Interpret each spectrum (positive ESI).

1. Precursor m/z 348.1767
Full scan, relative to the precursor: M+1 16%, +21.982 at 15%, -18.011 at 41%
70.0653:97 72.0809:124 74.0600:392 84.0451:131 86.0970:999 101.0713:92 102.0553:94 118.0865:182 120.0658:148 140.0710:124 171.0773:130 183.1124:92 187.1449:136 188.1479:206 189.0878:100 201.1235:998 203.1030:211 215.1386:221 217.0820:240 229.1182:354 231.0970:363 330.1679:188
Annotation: Likely formula C14H25N3O7 ([M+H]+, ion C14H26N3O7+). Estimated probability 0.95. Eluted at 7.3 min. Energy setting: 30.

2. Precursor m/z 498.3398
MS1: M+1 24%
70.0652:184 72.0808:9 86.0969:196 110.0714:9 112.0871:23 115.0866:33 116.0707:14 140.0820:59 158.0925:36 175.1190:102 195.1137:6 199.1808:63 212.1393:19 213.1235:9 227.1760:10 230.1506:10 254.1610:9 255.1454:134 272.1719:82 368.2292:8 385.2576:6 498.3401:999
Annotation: Likely formula C23H43N7O5 ([M+H]+, ion C23H44N7O5+). Estimated probability 1.00. Eluted at 7.4 min. Energy setting: 30.
Structure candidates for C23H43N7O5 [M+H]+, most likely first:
CCC(C)C(N)C(=O)NC(C(=O)N1CCCC1C(=O)NC(CCCNC(=N)N)C(=O)O)C(C)CC (in silico), p=0.06
CCC(C)C(NC(=O)C(N)CC(C)C)C(=O)N1CCCC1C(=O)NC(CCCNC(=N)N)C(=O)O (in silico), p=0.04
CCC(C)C(N)C(=O)NC(CC(C)C)C(=O)N1CCCC1C(=O)NC(CCCNC(=N)N)C(=O)O (in silico), p=0.04
something else, p=0.86

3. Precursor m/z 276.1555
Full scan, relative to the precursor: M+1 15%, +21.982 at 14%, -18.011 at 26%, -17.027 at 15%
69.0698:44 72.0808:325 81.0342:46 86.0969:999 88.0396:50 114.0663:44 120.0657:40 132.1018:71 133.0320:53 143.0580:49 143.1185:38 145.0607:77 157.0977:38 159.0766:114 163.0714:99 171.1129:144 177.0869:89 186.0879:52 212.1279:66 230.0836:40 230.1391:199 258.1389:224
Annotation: Likely formula C11H21N3O5 ([M+H]+, ion C11H22N3O5+). Estimated probability 1.00. Eluted at 7.4 min. Energy setting: 30.

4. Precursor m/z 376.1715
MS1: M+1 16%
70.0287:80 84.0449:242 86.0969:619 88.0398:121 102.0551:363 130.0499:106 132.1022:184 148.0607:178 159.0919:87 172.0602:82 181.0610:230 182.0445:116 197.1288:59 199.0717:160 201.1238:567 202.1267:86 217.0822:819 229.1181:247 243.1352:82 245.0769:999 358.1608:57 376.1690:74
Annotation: Likely formula C15H25N3O8 ([M+H]+, ion C15H26N3O8+). Estimated probability 0.96. Eluted at 7.3 min. Energy setting: 30.
Structure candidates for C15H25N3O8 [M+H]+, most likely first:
Asp-Glu-Leu, CC(C)CC(NC(=O)C(CCC(=O)O)NC(=O)C(N)CC(=O)O)C(=O)O, p=0.10
Asp-Glu-Ile, CCC(C)C(NC(=O)C(CCC(=O)O)NC(=O)C(N)CC(=O)O)C(=O)O, p=0.07
Glu-Asp-Ile, CCC(C)C(NC(=O)C(CC(=O)O)NC(=O)C(N)CCC(=O)O)C(=O)O, p=0.04
something else, p=0.79

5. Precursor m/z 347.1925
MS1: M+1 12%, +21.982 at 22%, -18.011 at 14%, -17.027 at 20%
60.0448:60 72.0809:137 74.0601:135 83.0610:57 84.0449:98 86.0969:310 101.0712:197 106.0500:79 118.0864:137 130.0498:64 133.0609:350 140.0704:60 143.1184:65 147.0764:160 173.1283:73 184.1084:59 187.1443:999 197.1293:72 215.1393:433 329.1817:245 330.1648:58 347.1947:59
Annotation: Likely formula C14H26N4O6 ([M+H]+, ion C14H27N4O6+). Estimated probability 0.97. Eluted at 7.3 min. Energy setting: 30.
Structure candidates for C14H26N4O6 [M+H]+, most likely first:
Thr-Leu-Asn, CC(C)CC(NC(=O)C(N)C(C)O)C(=O)NC(CC(N)=O)C(=O)O, p=0.12
Thr-Ile-Asn, CCC(C)C(NC(=O)C(N)C(C)O)C(=O)NC(CC(N)=O)C(=O)O, p=0.03
something else, p=0.85

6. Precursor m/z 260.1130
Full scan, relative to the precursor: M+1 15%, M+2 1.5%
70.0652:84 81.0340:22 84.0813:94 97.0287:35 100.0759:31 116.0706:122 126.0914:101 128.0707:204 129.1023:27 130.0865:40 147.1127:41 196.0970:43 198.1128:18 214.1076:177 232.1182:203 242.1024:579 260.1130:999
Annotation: Ion formula C11H18NO6+; adduct and structure open. Likely class: Carboxylic acids and derivatives. Estimated probability 1.00. Eluted at 7.3 min. Energy setting: 30.

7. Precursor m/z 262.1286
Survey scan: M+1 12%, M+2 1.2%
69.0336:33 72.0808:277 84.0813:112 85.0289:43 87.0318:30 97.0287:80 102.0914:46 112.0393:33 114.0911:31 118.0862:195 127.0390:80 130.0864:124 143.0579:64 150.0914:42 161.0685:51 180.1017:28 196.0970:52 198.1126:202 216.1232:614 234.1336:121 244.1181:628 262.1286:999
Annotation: Ion formula C11H20NO6+; adduct and structure open. Estimated probability 1.00. Eluted at 7.3 min. Energy setting: 30.

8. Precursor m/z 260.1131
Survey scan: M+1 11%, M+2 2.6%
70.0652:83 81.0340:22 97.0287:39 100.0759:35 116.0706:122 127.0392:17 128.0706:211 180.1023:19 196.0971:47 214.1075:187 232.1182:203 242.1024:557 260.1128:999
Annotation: Ion formula C11H18NO6+; adduct and structure open. Estimated probability 1.00. Eluted at 7.3 min. Energy setting: 30.

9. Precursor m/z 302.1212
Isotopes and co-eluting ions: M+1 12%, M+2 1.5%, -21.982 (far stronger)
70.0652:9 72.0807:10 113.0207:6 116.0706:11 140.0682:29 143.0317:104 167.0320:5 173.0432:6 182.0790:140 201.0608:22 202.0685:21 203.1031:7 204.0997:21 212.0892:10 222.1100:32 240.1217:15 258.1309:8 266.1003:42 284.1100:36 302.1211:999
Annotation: Likely formula C11H21NO7 ([M+Na]+, ion C11H21NNaO7+). Estimated probability 0.99. Eluted at 7.3 min. Energy setting: 30.
Structure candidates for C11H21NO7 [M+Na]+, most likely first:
CC(C)C(NC(C=O)C(O)C(O)C(O)CO)C(=O)O, p=0.13
N-(1-deoxy-fructopyranos-1-yl)-valine betaine, CC(C)C(NCC1(O)OCC(O)C(O)C1O)C(=O)O, p=0.05
something else, p=0.82

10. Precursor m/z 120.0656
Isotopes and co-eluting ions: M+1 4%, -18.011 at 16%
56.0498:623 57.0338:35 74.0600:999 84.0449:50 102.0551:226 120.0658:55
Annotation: Likely formula C4H9NO3 ([M+H]+, ion C4H10NO3+). Estimated probability 1.00. Eluted at 7.3 min. Energy setting: 30.
Structure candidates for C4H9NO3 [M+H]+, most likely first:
threonine, CC(O)C(N)C(=O)O, p=0.16
something else, p=0.84

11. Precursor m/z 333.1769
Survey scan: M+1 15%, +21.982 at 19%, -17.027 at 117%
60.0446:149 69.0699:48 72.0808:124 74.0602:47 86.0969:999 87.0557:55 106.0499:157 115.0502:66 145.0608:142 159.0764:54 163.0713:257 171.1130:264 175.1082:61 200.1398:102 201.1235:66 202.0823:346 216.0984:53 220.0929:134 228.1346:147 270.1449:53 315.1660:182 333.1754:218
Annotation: Likely formula C13H24N4O6 ([M+H]+, ion C13H25N4O6+). Estimated probability 1.00. Eluted at 7.3 min. Energy setting: 30.
Structure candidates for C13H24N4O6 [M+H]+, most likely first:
CCC(C)C(N)C(=O)NCC(=O)NCC(=O)NC(CO)C(=O)O (in silico), p=0.10
CC(C)CC(N)C(=O)NCC(=O)NCC(=O)NC(CO)C(=O)O (in silico), p=0.04
something else, p=0.86

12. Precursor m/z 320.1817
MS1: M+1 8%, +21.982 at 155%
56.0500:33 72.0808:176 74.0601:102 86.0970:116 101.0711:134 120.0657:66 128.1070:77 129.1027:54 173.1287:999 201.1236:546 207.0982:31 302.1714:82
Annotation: Likely formula C13H25N3O6 ([M+H]+, ion C13H26N3O6+). Estimated probability 0.98. Eluted at 7.3 min. Energy setting: 30.
Structure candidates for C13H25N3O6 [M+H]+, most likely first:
Thr-Val-Thr, CC(C)C(NC(=O)C(N)C(C)O)C(=O)NC(C(=O)O)C(C)O, p=0.46
something else, p=0.54

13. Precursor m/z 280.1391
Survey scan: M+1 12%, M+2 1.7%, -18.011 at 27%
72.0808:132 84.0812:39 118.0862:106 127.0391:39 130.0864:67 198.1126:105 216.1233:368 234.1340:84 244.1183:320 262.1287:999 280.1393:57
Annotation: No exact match. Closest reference: a known compound, CC(C)CC(NC(C=O)C(O)C(O)C(O)CO)C(=O)O ([M+H]+ 294.1547), shifted by -14.0157 (-CH2). That gives C11H21NO7 ([M+H]+). Most simply one CH2 fewer (demethylated form or lower homolog), position undetermined. The link is tentative. Eluted at 7.3 min. Energy setting: 30.

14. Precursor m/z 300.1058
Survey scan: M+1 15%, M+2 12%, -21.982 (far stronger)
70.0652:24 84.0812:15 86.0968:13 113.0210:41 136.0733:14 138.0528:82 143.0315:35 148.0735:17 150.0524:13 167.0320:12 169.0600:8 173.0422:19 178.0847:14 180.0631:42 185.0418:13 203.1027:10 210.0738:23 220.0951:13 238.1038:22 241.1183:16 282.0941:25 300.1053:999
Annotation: Likely formula C11H19NO7 ([M+Na]+, ion C11H19NNaO7+). Likely class: Carboxylic acids and derivatives. Estimated probability 0.99. Eluted at 7.3 min. Energy setting: 30.
Structure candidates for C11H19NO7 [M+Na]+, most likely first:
O=C(CN1CCCC1C(=O)O)C(O)C(O)C(O)CO, p=0.11
O=C(O)C1CCCN1C1C(O)OC(CO)C(O)C1O, p=0.09
N-(1-Deoxy-1-fructosyl)proline, O=C(O)C1CCCN1CC1(O)OC(CO)C(O)C1O, p=0.04
O=C(O)C1CCCN1C1(CO)OC(CO)C(O)C1O, p=0.04
something else, p=0.72

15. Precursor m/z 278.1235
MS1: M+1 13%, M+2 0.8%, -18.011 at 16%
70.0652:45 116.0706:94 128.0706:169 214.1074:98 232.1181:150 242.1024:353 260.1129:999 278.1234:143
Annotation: Likely formula C11H19NO7 ([M+H]+, ion C11H20NO7+). Estimated probability 0.99. Eluted at 7.4 min. Energy setting: 30.
Structure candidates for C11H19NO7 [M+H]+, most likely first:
N-(1-Deoxy-1-fructosyl)proline, O=C(O)C1CCCN1CC1(O)OC(CO)C(O)C1O, p=0.14
O=C(O)C1CCCN1CC1(O)OCC(O)C(O)C1O, p=0.14
O=C(OCC1OC(O)C(O)C(O)C1O)C1CCCN1, p=0.04
O=CC(O)C(O)C(O)C(O)CN1CCCC1C(=O)O (in silico), p=0.04
something else, p=0.64

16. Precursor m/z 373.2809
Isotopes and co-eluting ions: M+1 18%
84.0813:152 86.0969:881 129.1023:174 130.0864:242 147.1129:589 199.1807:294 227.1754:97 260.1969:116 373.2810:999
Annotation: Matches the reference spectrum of isoleucylisoleucyllysine. Formula C18H36N4O4, ion [M+H]+, structure CCC(C)C(N)C(=O)NC(C(=O)NC(CCCCN)C(=O)O)C(C)CC. Isomers are not excluded. Eluted at 7.4 min. Energy setting: 30.

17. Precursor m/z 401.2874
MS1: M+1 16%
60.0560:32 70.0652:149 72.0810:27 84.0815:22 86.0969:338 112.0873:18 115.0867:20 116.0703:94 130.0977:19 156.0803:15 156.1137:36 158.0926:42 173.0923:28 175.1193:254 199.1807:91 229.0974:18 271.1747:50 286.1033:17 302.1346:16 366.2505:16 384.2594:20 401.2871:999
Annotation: [M+H]+ of C18H36N6O4: isoleucylleucylarginine, CCC(C)C(N)C(=O)NC(CC(C)C)C(=O)NC(CCCN=C(N)N)C(=O)O, or an isomer much like it. Estimated probability 0.96. Eluted at 7.3 min. Energy setting: 30.
Structure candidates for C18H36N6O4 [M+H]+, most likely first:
leucylleucylarginine, CC(C)CC(N)C(=O)NC(CC(C)C)C(=O)NC(CCCN=C(N)N)C(=O)O, p=0.30
isoleucylleucylarginine, CCC(C)C(N)C(=O)NC(CC(C)C)C(=O)NC(CCCN=C(N)N)C(=O)O, p=0.04
leucylisoleucylarginine, CCC(C)C(NC(=O)C(N)CC(C)C)C(=O)NC(CCCN=C(N)N)C(=O)O, p=0.03
something else, p=0.63

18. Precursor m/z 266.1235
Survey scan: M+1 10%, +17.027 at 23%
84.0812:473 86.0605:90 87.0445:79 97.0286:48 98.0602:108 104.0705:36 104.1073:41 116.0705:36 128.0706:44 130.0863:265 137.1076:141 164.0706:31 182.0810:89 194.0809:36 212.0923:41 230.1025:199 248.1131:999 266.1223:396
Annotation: Likely formula C10H19NO7 ([M+H]+, ion C10H20NO7+). Estimated probability 0.97. Eluted at 7.3 min. Energy setting: 30.
Structure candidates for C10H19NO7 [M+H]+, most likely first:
1-[(3-carboxypropyl)amino]-1-deoxy-fructofuranose, O=C(O)CCCNCC1(O)OC(CO)C(O)C1O, p=0.13
O=CC(NCCCC(=O)O)C(O)C(O)C(O)CO (in silico), p=0.04
O=C(O)CCCNC1C(O)OC(CO)C(O)C1O, p=0.03
something else, p=0.80

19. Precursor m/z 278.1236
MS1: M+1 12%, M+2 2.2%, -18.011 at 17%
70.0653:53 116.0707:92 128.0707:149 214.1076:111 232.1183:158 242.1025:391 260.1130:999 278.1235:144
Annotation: Likely formula C11H19NO7 ([M+H]+, ion C11H20NO7+). Estimated probability 0.99. Eluted at 7.3 min. Energy setting: 30.
Structure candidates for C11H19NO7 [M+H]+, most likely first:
N-(1-Deoxy-1-fructosyl)proline, O=C(O)C1CCCN1CC1(O)OC(CO)C(O)C1O, p=0.14
O=C(O)C1CCCN1CC1(O)OCC(O)C(O)C1O, p=0.14
O=C(OCC1OC(O)C(O)C(O)C1O)C1CCCN1, p=0.04
O=CC(O)C(O)C(O)C(O)CN1CCCC1C(=O)O (in silico), p=0.04
something else, p=0.64

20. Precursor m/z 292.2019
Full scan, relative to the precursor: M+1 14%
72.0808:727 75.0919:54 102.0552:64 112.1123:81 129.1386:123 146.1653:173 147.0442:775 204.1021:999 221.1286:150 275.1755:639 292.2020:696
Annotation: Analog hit: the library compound | NCCCCNCCCNC(=O)C=Cc1ccccc1 | [M+H]+ | delta +15.9949 | +O. That gives C16H25N3O2 ([M+H]+). Reads as an extra oxygen (hydroxylated or oxidized form). The scaffold is a hypothesis. Eluted at 7.4 min. Energy setting: 30.

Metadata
Mass spectrometer: Thermo Q Exactive HF hybrid Orbitrap
Run type: pooled QC
Sample: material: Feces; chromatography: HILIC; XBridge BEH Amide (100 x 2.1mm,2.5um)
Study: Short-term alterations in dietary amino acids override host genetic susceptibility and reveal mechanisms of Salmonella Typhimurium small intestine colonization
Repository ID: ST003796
